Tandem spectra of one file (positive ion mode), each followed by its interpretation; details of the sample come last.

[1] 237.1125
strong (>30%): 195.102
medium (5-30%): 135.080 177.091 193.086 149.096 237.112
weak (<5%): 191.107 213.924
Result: Fragment formulas: 195.102 C11H15O3+, 193.086 C11H13O3+, 191.107 C12H15O2+, 177.091 C11H13O2+, 149.096 C10H13O+, 135.080 C9H11O+. C13H17O4+; most likely C13H16O4 as [M+H]+. No structure assigned. It comes off at 3.6 min.

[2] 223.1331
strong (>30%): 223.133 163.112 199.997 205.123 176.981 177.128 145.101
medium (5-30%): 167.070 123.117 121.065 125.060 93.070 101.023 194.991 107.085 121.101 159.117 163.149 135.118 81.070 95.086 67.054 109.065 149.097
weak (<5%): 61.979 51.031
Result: Assigned ions: 205.123 C13H17O2+, 177.128 C12H17O+, 163.112 C11H15O+. The ion is C13H19O3+. It comes off at 3.6 min.

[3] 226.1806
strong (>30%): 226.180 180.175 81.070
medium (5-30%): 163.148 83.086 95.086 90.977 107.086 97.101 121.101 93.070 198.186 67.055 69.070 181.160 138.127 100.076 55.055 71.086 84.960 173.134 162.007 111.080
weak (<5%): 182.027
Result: Assigned ions: 180.175 C12H22N+, 163.148 C12H19+, 81.070 C6H9+. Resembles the [M+H-H2O]+ spectrum of FA 13:1;O2 (m/z 227.1642); the precursor differs by +HN -O. Ion formula C13H24NO2+. Treat the relationship as a lead only. It comes off at 3.8 min.

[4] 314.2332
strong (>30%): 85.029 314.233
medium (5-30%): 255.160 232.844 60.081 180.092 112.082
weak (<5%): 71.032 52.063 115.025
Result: Peaks explained: 255.160 C14H23O4+, 85.029 C4H5O2+. CAR 10:1, C17H31NO4, [M+H]+; acylcarnitine by its class-specific fragments. The chain is known only by its carbons and double bonds. It comes off at 3.8 min.

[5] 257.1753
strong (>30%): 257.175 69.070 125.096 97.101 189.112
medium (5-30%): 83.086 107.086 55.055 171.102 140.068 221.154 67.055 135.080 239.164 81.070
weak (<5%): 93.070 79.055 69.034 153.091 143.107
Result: Fragments: 125.096 C8H13O+, 97.101 C7H13+, 69.070 C5H9+. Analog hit: Azelaic acid | O=C(O)CCCCCCCC(=O)O | [M+H]+ | delta +68.0626 | +C5H8. That gives C14H24O4 ([M+H]+). Treat the relationship as a lead only. It comes off at 3.8 min.

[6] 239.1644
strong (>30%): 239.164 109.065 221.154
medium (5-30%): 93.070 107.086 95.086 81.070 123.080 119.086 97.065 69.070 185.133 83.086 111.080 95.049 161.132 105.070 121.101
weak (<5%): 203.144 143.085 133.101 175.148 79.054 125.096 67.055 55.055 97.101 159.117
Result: Main product ions: 221.154 C14H21O2+, 109.065 C7H9O+, 93.070 C7H9+. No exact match. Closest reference: FA 18:2;O3 ([M+H-2H2O]+ 293.2111), shifted by -54.0470 (-C4H6). That gives C14H23O3+. The formula is firmer than the structure. It comes off at 3.8 min.

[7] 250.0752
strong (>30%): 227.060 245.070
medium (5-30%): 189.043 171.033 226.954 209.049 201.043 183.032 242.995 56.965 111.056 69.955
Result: No confident match or formula. It comes off at 3.8 min.

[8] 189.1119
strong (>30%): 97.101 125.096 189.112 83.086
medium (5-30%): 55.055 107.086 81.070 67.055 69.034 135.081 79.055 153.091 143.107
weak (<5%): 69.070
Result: Fragments: 125.096 C8H13O+, 97.101 C7H13+. Azelaic acid, C9H16O4, [M+H]+, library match (level 2). SMILES O=C(O)CCCCCCCC(=O)O Co-elutes with scan 5, which gives this ion as a fragment: possibly formed in the source. It comes off at 3.8 min.

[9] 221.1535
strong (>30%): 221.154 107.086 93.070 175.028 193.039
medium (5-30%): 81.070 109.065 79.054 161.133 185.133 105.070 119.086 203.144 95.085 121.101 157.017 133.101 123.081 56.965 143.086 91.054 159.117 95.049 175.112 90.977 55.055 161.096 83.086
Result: Fragment formulas: 109.065 C7H9O+, 107.086 C8H11+, 93.070 C7H9+, 81.070 C6H9+. The ion is C14H21O2+. Co-elutes with scan 6, which gives this ion as a fragment: possibly formed in the source. It comes off at 3.8 min.

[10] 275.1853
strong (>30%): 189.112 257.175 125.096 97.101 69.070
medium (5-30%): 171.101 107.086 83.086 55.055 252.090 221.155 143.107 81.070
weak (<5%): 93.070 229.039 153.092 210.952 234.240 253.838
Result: Fragment formulas: 257.175 C14H25O4+, 189.112 C9H17O4+, 125.096 C8H13O+. C14H27O5+; most likely C14H26O5 as [M+H]+. No structure assigned. It comes off at 3.8 min.
Possible structures for C14H26O5 [M+H]+ (probability): neopentyl glycol azelate, CC(C)(CO)COC(=O)CCCCCCCC(=O)O (30%) | 9-(5-hydroxypentoxy)-9-oxononanoic acid, O=C(O)CCCCCCCC(=O)OCCCCCO (9%) | something else (61%)

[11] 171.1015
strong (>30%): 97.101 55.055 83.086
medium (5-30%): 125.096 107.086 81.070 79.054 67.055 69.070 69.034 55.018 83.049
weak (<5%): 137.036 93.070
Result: Fragments: 125.096 C8H13O+, 97.101 C7H13+, 83.086 C6H11+, 55.055 C4H7+. The ion is C9H15O3+. It comes off at 3.8 min.

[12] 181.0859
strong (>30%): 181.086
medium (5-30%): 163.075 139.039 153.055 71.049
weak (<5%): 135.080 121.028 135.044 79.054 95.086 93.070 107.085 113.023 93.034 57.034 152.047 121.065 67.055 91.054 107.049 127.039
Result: Assigned ions: 163.075 C10H11O2+, 153.055 C8H9O3+, 139.039 C7H7O3+. C10H13O3+; most likely C10H12O3 as [M+H]+. No structure assigned. It comes off at 3.8 min.
Possible structures for C10H12O3 [M+H]+ (probability): 1-(2,4-Dihydroxyphenyl)-1-butanone, CCCC(=O)c1ccc(O)cc1O (7%) | 4-hydroxy-6-[(E)-pent-1-enyl]pyran-2-one, CCCC=Cc1cc(O)cc(=O)o1 (5%) | something else (88%)

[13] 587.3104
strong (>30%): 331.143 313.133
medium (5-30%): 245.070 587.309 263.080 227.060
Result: No confident match or formula. It comes off at 3.9 min.

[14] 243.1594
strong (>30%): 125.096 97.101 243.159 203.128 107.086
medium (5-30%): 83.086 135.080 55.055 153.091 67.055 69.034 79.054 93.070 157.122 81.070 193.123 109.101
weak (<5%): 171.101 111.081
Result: Fragment formulas: 203.128 C10H19O4+, 125.096 C8H13O+, 107.086 C8H11+, 97.101 C7H13+. The ion is C13H23O4+. It comes off at 3.9 min.

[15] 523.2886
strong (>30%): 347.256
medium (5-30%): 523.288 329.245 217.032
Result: Peaks explained: 347.256 C20H36NaO3+, 329.245 C20H34NaO2+. C26H44NaO9+; most likely C26H44O9 as [M+Na]+. No structure assigned. It comes off at 4.0 min.

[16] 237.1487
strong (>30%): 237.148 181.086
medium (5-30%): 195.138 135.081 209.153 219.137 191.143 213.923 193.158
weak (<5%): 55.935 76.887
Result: Assigned ions: 209.153 C13H21O2+, 195.138 C12H19O2+, 181.086 C10H13O3+, 135.081 C9H11O+. The ion is C14H21O3+. It comes off at 4.1 min.

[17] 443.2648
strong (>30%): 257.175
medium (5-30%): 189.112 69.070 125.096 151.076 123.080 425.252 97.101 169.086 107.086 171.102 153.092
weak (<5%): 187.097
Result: Peaks explained: 257.175 C14H25O4+, 189.112 C9H17O4+. The ion is C23H39O8+. It comes off at 4.2 min.

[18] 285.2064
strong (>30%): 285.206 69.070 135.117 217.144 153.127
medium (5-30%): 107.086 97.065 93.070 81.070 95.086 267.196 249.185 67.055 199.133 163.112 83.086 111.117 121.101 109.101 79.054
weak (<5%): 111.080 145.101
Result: Peaks explained: 135.117 C10H15+, 69.070 C5H9+. C16H29O4+; most likely C16H28O4 as [M+H]+. No structure assigned. It comes off at 4.4 min.
Possible structures for C16H28O4 [M+H]+ (probability): 3,3-dimethyl-1,5-dioxacyclohexadecane-6,16-dione, CC1(C)COC(=O)CCCCCCCCCC(=O)OC1 (24%) | 1,7-dioxacyclooctadecane-8,18-dione, O=C1CCCCCCCCCC(=O)OCCCCCO1 (22%) | something else (54%)

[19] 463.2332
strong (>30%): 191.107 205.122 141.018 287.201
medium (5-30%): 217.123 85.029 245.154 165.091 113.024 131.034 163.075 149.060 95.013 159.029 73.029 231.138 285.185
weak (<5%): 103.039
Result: Fragment formulas: 287.201 C19H27O2+, 217.123 C14H17O2+, 205.122 C13H17O2+, 191.107 C12H15O2+, 141.018 C6H5O4+, 85.029 C4H5O2+. The ion is C25H35O8+. It comes off at 4.4 min.

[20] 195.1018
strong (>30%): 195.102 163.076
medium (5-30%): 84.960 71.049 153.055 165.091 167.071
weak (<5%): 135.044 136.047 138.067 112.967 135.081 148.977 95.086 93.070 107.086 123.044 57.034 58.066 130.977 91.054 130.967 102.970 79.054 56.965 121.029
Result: Fragments: 163.076 C10H11O2+, 153.055 C8H9O3+, 71.049 C4H7O+. The ion is C11H15O3+. It comes off at 4.5 min.

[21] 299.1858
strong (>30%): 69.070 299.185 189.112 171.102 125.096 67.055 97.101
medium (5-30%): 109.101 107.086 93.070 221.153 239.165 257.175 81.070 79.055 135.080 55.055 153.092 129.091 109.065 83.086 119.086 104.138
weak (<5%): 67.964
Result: Main product ions: 189.112 C9H17O4+, 171.102 C9H15O3+, 125.096 C8H13O+, 69.070 C5H9+. The ion is C16H27O5+. It comes off at 4.5 min.

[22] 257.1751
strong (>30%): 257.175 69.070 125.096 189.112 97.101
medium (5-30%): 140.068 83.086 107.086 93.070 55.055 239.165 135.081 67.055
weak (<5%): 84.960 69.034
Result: Fragments: 125.096 C8H13O+, 69.070 C5H9+. The ion is C14H25O4+. It comes off at 4.5 min.

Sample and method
Sample origin: Homo sapiens
Acquired on: Q Exactive
Treatment: Rox diet
Time: day 0 of diet
Clinical group: rheumatoid arthritis
Material: blood serum
Title: Pilot Data - Human Rheumatoid arthritis
